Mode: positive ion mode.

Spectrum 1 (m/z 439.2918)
439.2909=999 "precursor"|183.1489=996 "C10H19N2O+"|70.0646=929 "C4H8N+"|86.0961=561 "C5H12N+"|211.1440=487 "C11H19N2O2+"|116.0702=371 "C5H10NO2+"|324.2285=332|229.1547=180 "C11H21N2O3+"|98.0595=108 "C5H8NO+"|184.1525=105|326.2074=98 "C16H28N3O4+"|126.0547=65 "C6H8NO2+"|325.2312=65|212.1459=54
ID: C22H39N4O5+; most likely C22H38N4O5 as [M+H]+. No structure assigned. Class: Polypeptides. (p = 0.96). Eluted at 376 s.
Candidates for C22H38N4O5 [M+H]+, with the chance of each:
  CC(C)CC(N)C(=O)N1CCCC1C(=O)N1CCCC1C(=O)NC(CC(C)C)C(=O)O: 0.04
  CCC(C)C(NC(=O)C1CCCN1C(=O)C1CCCN1C(=O)C(N)CC(C)C)C(=O)O (in silico): 0.04
  CCC(C)C(N)C(=O)N1CCCC1C(=O)N1CCCC1C(=O)NC(C(=O)O)C(C)CC (in silico): 0.03
  CCC(C)C(N)C(=O)N1CCCC1C(=O)N1CCCC1C(=O)NC(CC(C)C)C(=O)O (in silico): 0.03
  not listed: 0.86

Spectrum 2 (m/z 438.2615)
297.2422=999 "C18H33O3+"|438.2612=303 "precursor"|86.0597=266 "C4H8NO+"|131.0809=219|298.2462=155|420.2498=153 "C20H39NO6P+ (loss of H2O)"|266.2473=144 "C17H32NO+"|285.2426=129 "C17H33O3+"|114.0548=127 "C5H8NO2+"|95.0852=111 "C7H11+"|98.9835=102 "H4O4P+"|83.0848=98 "C6H11+"|155.0107=97 "C3H8O5P+"|112.0754=86 "C6H10NO+"|81.0695=84 "C6H9+"|121.1004=76 "C9H13+"|70.0650=73 "C4H8N+"|128.0702=71 "C6H10NO2+"|113.0715=63|93.0695=61 "C7H9+"|107.0853=58 "C8H11+"|135.1169=57 "C10H15+"|377.2089=57 "C18H34O6P+ (loss of C2H7NO)"|109.1007=54 "C8H13+"|97.1007=54 "C7H13+"|216.0621=54 "C5H15NO6P+"|278.1345=52|191.1026=51|127.0874=51|69.0695=49 "C5H9+"
ID: LPE 15:1, C20H40NO7P, [M+H]+; lysophosphatidylethanolamine by its class-specific fragments. Eluted at 677 s.

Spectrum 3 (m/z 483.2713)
311.2576=999 "C19H35O3+"|312.2607=183|98.9837=111 "H4O4P+"|155.0098=100 "C3H8O5P+"|81.0690=68 "C6H9+"|83.0848=54 "C6H11+"|447.2500=53 "C22H40O7P+ (loss of 2 H2O)"|95.0848=52 "C7H11+"|97.1004=45 "C7H13+"|121.1011=41 "C9H13+"
ID: C22H44O9P+; most likely C22H43O9P as [M+H]+. No structure assigned. (p = 0.97). Eluted at 695 s.

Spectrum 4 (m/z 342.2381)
70.0646=999 "C4H8N+"|229.1545=869 "C11H21N2O3+"|86.0960=573 "C5H12N+"|342.2378=481 "precursor"|211.1443=174 "C11H19N2O2+"|185.1651=129|183.1484=120 "C10H19N2O+"|230.1575=104|72.0807=95 "C4H10N+"|84.0805=67 "C5H10N+"|213.1597=65|110.0703=59|129.1014=55 "C6H13N2O+"|120.0806=50|132.1016=47 "C6H14NO2+"|71.0680=46|98.0598=43 "C5H8NO+"
ID: [M+H]+, C17H31N3O4, CCC(C)C(N)C(=O)N1CCCC1C(=O)NC(C(=O)O)C(C)CC, diprotin A [level 2] No standard was run, so an isomer is possible. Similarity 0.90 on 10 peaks. Eluted at 328 s.

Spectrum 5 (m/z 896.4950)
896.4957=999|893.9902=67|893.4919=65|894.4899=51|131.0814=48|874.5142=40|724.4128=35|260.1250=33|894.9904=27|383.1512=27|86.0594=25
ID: No confident match or formula. Eluted at 659 s.

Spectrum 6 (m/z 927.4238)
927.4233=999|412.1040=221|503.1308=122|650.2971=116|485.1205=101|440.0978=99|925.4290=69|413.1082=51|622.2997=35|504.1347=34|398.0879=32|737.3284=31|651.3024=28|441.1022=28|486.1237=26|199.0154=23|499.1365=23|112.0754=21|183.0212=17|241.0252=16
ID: Unassigned. Eluted at 659 s.

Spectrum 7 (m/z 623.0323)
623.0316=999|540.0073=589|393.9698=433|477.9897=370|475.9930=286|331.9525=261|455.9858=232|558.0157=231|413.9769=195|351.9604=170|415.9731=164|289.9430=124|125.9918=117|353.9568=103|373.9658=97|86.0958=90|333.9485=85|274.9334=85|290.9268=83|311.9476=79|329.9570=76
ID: No annotation. Eluted at 594 s.

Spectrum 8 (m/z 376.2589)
376.2590=999 "precursor"|292.2015=204 "C16H26N3O2+ (loss of C5H8O)"|209.1278=183 "C11H17N2O2+"|302.1859=171 "C17H24N3O2+ (loss of C4H10O)"|275.1747=108 "C16H23N2O2+"|218.1281=89 "C12H16N3O+"|293.1863=78 "C16H25N2O3+ (loss of C5H9N)"|208.1437=56 "C11H18N3O+"|126.0543=37 "C6H8NO2+"|125.0702=33 "C6H9N2O+"|303.1890=27|219.1122=25 "C12H15N2O2+"|210.1311=21|191.1174=18 "C11H15N2O+"|276.1781=17|210.1120=16 "C11H16NO3+"|274.1911=12 "C16H24N3O+"|294.1887=11
ID: Ion formula C21H34N3O3+; adduct and structure open. (p = 0.94). Eluted at 633 s.

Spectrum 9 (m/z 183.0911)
183.0912=999 "precursor"|115.0539=215 "C9H7+ (loss of C3H4N2)"|168.0679=73 "C11H8N2+•"|142.0641=54 "C10H8N+ (loss of C2H3N)"
ID: [M+H]+ of C12H10N2: Harman, Cc1nccc2c1[nH]c1ccccc12. Class: Harmala alkaloids. (p = 0.92). Eluted at 313 s.
Candidates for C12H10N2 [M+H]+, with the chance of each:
  Harman, Cc1nccc2c1[nH]c1ccccc12: 0.92
  not listed: 0.08

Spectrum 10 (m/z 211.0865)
211.0862=999 "precursor"|169.0759=724 "C11H9N2+ (loss of C2H2O)"|193.0762=541 "C13H9N2+ (loss of H2O)"|167.0606=150 "C11H7N2+ (loss of C2H4O)"|170.0786=93|194.0790=78|192.0692=54|140.0494=39|185.0706=33 "C11H9N2O+ (loss of C2H2)"|115.0546=32
ID: [M+H]+, C13H10N2O, CC(=O)c1nccc2c1[nH]c1ccccc12, 1-acetyl beta carboline [level 2]. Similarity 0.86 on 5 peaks. Eluted at 517 s.

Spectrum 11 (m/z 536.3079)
326.2070=999 "C16H28N3O4+"|229.1550=845 "C11H21N2O3+"|70.0648=518 "C4H8N+"|86.0961=221 "C5H12N+"|327.2092=160|230.1575=89|120.0803=85 "C8H10N+"|126.0547=82 "C6H8NO2+"|183.1123=80 "C9H15N2O2+"|98.0596=66 "C5H8NO+"|84.0815=55 "C5H10N+"|116.0705=55 "C5H10NO2+"|308.1598=54 "C15H22N3O4+"
ID: C26H42N5O7+; most likely C26H41N5O7 as [M+H]+. No structure assigned. Class: Polypeptides. (p = 0.99). Eluted at 444 s.
Candidates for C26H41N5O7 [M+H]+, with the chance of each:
  CC(C)CC(NC(=O)C1CCCN1C(=O)C1CCCN1C(=O)C(NC(=O)C1CCC(=O)N1)C(C)C)C(=O)O (in silico): 0.08
  CCC(C)C(NC(=O)C1CCCN1C(=O)C1CCCN1C(=O)C(NC(=O)C1CCC(=O)N1)C(C)C)C(=O)O (in silico): 0.05
  not listed: 0.87

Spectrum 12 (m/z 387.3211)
115.0860=999 "C5H11N2O+"|387.3213=702|70.0644=500 "C4H8N+"|369.3106=337 "C21H41N2O3+ (loss of H2O)"|116.0699=305 "C5H10NO2+"|351.3010=90 "C21H39N2O2+ (loss of 2 H2O)"|370.3118=89|133.0961=72 "C5H13N2O2+"|385.3179=67|97.0760=51|113.0703=44 "C5H9N2O+"|83.0847=41 "C6H11+"
ID: Level 3: C21H42N2O4 | [M+H]+ | 3-hydroxyhexadecanoyl ornithine or isomer | CCCCCCCCCCCCCC(O)CC(=O)NC(CCCN)C(=O)O The spectrum does not separate it from (3-hydroxypentadecanoyl)lysine. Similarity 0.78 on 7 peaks. Eluted at 699 s.

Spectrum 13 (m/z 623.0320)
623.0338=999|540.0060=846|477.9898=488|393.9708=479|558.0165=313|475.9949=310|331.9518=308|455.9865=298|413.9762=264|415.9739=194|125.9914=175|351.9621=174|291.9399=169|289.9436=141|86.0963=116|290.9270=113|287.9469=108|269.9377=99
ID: Not annotated. Eluted at 554 s.

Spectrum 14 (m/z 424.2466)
283.2265=999 "C17H31O3+"|131.0809=519|86.0596=382 "C4H8NO+"|424.2464=366 "precursor"|114.0549=222 "C5H8NO2+"|339.2641=174|284.2288=162|191.1026=154|128.0704=154 "C6H10NO2+"|406.2365=141 "C19H37NO6P+ (loss of H2O)"|357.2740=107|113.0709=103|252.2303=95 "C16H30NO+"|278.1356=95|70.0651=84 "C4H8N+"|127.0859=84|83.0845=77 "C6H11+"|173.0919=74|363.1920=73 "C17H32O6P+ (loss of C2H7NO)"|145.0965=72|97.1006=65 "C7H13+"|109.1002=63 "C8H13+"|415.7468=62|135.1163=61 "C10H15+"|394.7403=59|399.2852=58|112.0759=58 "C6H10NO+"|121.1013=56 "C9H13+"|209.1908=56|218.1126=54|260.1224=51|116.0703=46 "C5H10NO2+"|155.0090=45 "C3H8O5P+"|69.0695=42 "C5H9+"|81.0689=42 "C6H9+"
ID: Lipid: LPE 14:1 (C19H38NO7P, [M+H]+). Eluted at 641 s.

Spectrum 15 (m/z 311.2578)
311.2577=999 "precursor"|95.0850=100 "C7H11+"|83.0850=84 "C6H11+"|81.0693=73 "C6H9+"|93.0694=71 "C7H9+"|121.1010=63 "C9H13+"|69.0693=60 "C5H9+"|107.0850=55 "C8H11+"|135.1163=47 "C10H15+"|97.1007=42 "C7H13+"|109.1005=36 "C8H13+"|79.0541=36 "C6H7+"|67.0539=30 "C5H7+"|237.2214=26 "C16H29O+ (loss of C3H6O2)"|219.2103=23 "C16H27+ (loss of C3H8O3)"|97.0645=21 "C6H9O+"|111.1165=21 "C8H15+"|137.1320=18 "C10H17+"|123.1156=16 "C9H15+"|91.0539=16 "C7H7+"|149.1319=16 "C11H17+"|111.0809=13 "C7H11O+"|163.1474=12 "C12H19+"|96.0882=11
ID: Ion formula C19H35O3+; adduct and structure open. (p = 1.00). Eluted at 697 s.

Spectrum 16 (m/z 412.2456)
271.2262=999 "C16H31O3+"|272.2293=155|412.2444=104 "precursor"|240.2316=86 "C15H30NO+"|394.2343=60 "C18H37NO6P+ (loss of H2O)"|95.0854=42 "C7H11+"
ID: lysophosphatidylethanolamine; LPE 13:0; C18H38NO7P; [M+H]+. Eluted at 640 s.

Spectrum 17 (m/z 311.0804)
311.0805=999 "precursor"|156.0764=735 "C6H10N3O2+"|108.0441=552 "C6H6NO+"|92.0492=385 "C6H6N+"|156.0111=259 "C6H6NO2S+"|154.0609=84 "C6H8N3O2+"|173.0578=69|157.0792=52|93.0542=50|245.1037=48 "C12H13N4O2+ (loss of H2O2S)"|218.0224=47 "C6H8N3O4S+ (loss of C6H7N)"|155.0689=45|127.0496=44 "C5H7N2O2+"|141.0530=37|109.0474=36|230.0796=33
ID: Sulfadimethoxine, C12H14N4O4S, [M+H]+, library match (level 2). SMILES COc1nc(NS(=O)(=O)c2ccc(N)cc2)cc(OC)n1 Alternative with the same formula: Sulfadoxine (COc1ncnc(NS(=O)(=O)c2ccc(N)cc2)c1OC). Eluted at 422 s.

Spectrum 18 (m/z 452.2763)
311.2578=999 "C19H35O3+"|452.2767=219 "precursor"|312.2611=187|280.2634=100 "C18H34NO+"|434.2662=90 "C21H41NO6P+ (loss of H2O)"|95.0850=63 "C7H11+"|83.0851=61 "C6H11+"|121.1007=50 "C9H13+"|81.0695=48 "C6H9+"|97.1008=45 "C7H13+"|135.1166=40 "C10H15+"
ID: Level 3: LPE 16:1 | C21H42NO7P | [M+H]+. Eluted at 706 s.

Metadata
Sample origin: Vibrio coralliilyticus
MS platform: impact II
Preparation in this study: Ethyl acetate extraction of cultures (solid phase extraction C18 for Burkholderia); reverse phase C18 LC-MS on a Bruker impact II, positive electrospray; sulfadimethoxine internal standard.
Material: bacterial culture from coral isolate
Extract: fresh (wet) material
Keywords: microbeMAAST, Burkholderia, Virbrio
MassIVE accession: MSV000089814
